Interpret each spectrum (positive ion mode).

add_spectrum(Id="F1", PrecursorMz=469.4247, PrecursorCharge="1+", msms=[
    (55.0551,24,"C4H7+"),
    (57.0707,57,"C4H9+"),
    (69.0706,27,"C5H9+"),
    (71.0863,50,"C5H11+"),
    (83.0861,66,"C6H11+"),
    (85.1017,44,"C6H13+"),
    (89.0603,30),
    (93.0372,28),
    (95.0860,44,"C7H11+"),
    (97.1017,37,"C7H13+"),
    (101.0602,75,"C5H9O2+"),
    (109.1015,33,"C8H13+"),
    (111.0445,100,"C6H7O2+"),
    (111.0808,31,"C7H11O+"),
    (111.1172,22,"C8H15+"),
    (115.0395,31,"C5H7O3+"),
    (129.0549,67,"C6H9O3+"),
    (175.0968,26,"C8H15O4+")
])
Ion C29H57O4+, likely [M+H]+ of C29H56O4; structure open. (p = 0.96). RT 30.2 min.
Possible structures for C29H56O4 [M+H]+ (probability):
- 6-oxo-6-tricosoxyhexanoic acid, CCCCCCCCCCCCCCCCCCCCCCCOC(=O)CCCCC(=O)O: 0.10
- none of these: 0.90

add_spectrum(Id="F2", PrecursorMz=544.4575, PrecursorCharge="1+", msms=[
    (57.0707,44,"C4H9+"),
    (67.0550,11,"C5H7+"),
    (71.0862,25,"C5H11+"),
    (80.9487,5),
    (81.0705,18,"C6H9+"),
    (83.0861,3),
    (85.1019,18,"C6H13+"),
    (95.0861,28,"C7H11+"),
    (97.1018,3),
    (101.0602,2),
    (109.1017,14,"C8H13+"),
    (127.1121,43,"C8H15O+"),
    (137.1326,8,"C10H17+"),
    (155.1431,53,"C10H19O+"),
    (196.8652,2),
    (283.2630,3),
    (355.2844,100,"C21H39O4+"),
    (383.3158,35,"C23H43O4+")
])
Ion C31H62NO6+, likely [M+NH4]+ of C31H58O6; structure open. (p = 0.99). RT 30.5 min.

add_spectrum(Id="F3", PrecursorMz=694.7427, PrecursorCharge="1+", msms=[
    (57.0707,40,"C4H9+"),
    (59.0500,3),
    (69.0706,9,"C5H9+"),
    (71.0862,40,"C5H11+"),
    (85.1017,25,"C6H13+"),
    (89.0603,13),
    (93.0372,3),
    (97.1018,9,"C7H13+"),
    (99.1172,3),
    (103.0759,15,"C5H11O2+"),
    (109.1017,3),
    (112.8961,8),
    (117.0913,4,"C6H13O2+"),
    (257.2475,100,"C16H33O2+"),
    (275.2582,4),
    (285.2786,12),
    (421.5186,3),
    (677.6605,3)
])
Ion C46H96NO2+, likely [M+NH4]+ of C46H92O2; structure open. (p = 0.96). RT 30.5 min.
Possible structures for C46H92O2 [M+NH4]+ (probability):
- CCCCCCCCCCCCCCCC(=O)OCC(CCCCCCCCCCCCCC)CCCCCCCCCCCCCC (in silico): 0.07
- Triacontyl palmitate, CCCCCCCCCCCCCCCCCCCCCCCCCCCCCCOC(=O)CCCCCCCCCCCCCCC: 0.07
- none of these: 0.86

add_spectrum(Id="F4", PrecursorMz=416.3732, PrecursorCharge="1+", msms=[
    (57.0708,59,"C4H9+"),
    (71.0863,67,"C5H11+"),
    (83.0862,32,"C6H11+"),
    (85.1018,47,"C6H13+"),
    (89.0603,16),
    (95.0859,29,"C7H11+"),
    (97.1016,33,"C7H13+"),
    (98.1051,12),
    (101.0601,30,"C5H9O2+"),
    (109.1014,16,"C8H13+"),
    (111.0443,74,"C6H7O2+"),
    (123.1171,19,"C9H15+"),
    (125.0965,15,"C8H13O+"),
    (129.0549,100,"C6H9O3+"),
    (133.0860,16),
    (147.0650,35,"C6H11O4+"),
    (151.0964,13,"C6H15O4+"),
    (189.1122,19,"C9H17O4+")
])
Ion C24H50NO4+, likely [M+NH4]+ of C24H46O4; structure open. Likely class: Fatty Acyls. (p = 0.90). RT 30.5 min.
Possible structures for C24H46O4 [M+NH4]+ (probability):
- bis(7-methyloctyl) hexanedioate, CC(C)CCCCCCOC(=O)CCCCC(=O)OCCCCCCC(C)C: 0.06
- 6-(2,15-dimethylhexadecan-8-yloxy)-6-oxohexanoic acid, CC(C)CCCCCCC(CCCCCC(C)C)OC(=O)CCCCC(=O)O: 0.05
- none of these: 0.89

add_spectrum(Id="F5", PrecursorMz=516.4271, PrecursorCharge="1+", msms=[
    (57.0708,61,"C4H9+"),
    (67.0551,8,"C5H7+"),
    (71.0863,11,"C5H11+"),
    (81.0706,11,"C6H9+"),
    (83.0863,2),
    (85.1019,10,"C6H13+"),
    (95.0862,15,"C7H11+"),
    (109.1017,14,"C8H13+"),
    (127.1122,77,"C8H15O+"),
    (137.1327,5,"C10H17+"),
    (155.1434,34,"C10H19O+"),
    (327.2532,52,"C19H35O4+"),
    (355.2846,100,"C21H39O4+")
])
Ion C29H58NO6+, likely [M+NH4]+ of C29H54O6; structure open. Likely class: Glycerolipids. (p = 0.99). RT 30.7 min.

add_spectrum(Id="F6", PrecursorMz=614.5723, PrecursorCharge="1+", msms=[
    (57.0707,59,"C4H9+"),
    (60.0816,38),
    (67.0550,24,"C5H7+"),
    (71.0862,42,"C5H11+"),
    (81.0705,36,"C6H9+"),
    (83.0862,29,"C6H11+"),
    (85.1019,32,"C6H13+"),
    (89.0603,100),
    (95.0861,53,"C7H11+"),
    (97.1017,26,"C7H13+"),
    (109.1017,22,"C8H13+"),
    (112.8963,19),
    (133.0860,40),
    (227.2003,13),
    (307.3102,75),
    (313.2737,40),
    (341.3050,30),
    (579.5343,22)
])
Ion formula C37H76NO5+; adduct and structure open. Likely class: Glycerolipids. (p = 1.00). RT 30.7 min.

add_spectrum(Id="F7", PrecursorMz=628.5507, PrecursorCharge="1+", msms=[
    (57.0707,39,"C4H9+"),
    (67.0550,15,"C5H7+"),
    (69.0707,13,"C5H9+"),
    (71.0499,15,"C4H7O+"),
    (71.0863,32,"C5H11+"),
    (81.0704,24,"C6H9+"),
    (83.0861,16,"C6H11+"),
    (85.1018,15,"C6H13+"),
    (89.0603,14),
    (95.0861,29,"C7H11+"),
    (97.1018,13,"C7H13+"),
    (109.1016,21,"C8H13+"),
    (123.1171,15,"C9H15+"),
    (308.2948,24),
    (321.3262,100),
    (355.2844,43),
    (383.3153,27),
    (516.2479,25)
])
Level 3: TG 34:0 | C37H70O6 | [M+NH4]+. RT 30.8 min.

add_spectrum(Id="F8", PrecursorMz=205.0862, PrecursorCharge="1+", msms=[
    (57.0707,15,"C4H9+"),
    (87.0446,3),
    (149.0234,100,"C8H5O3+ (loss of C4H8)")
])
Ion formula C12H13O3+; adduct and structure open. (p = 1.00). RT 30.8 min.

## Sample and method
Study organism: Bathymodiolus antarcticus|1684310
MS platform: Q Exactive
Preparation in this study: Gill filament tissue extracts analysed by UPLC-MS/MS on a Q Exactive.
Material: gill filament
Project: MetaboLights MTBLS746 - GNPS Spatial metabolomics of in situ, host-microbe interactions (UPLC-MS/MS assay)
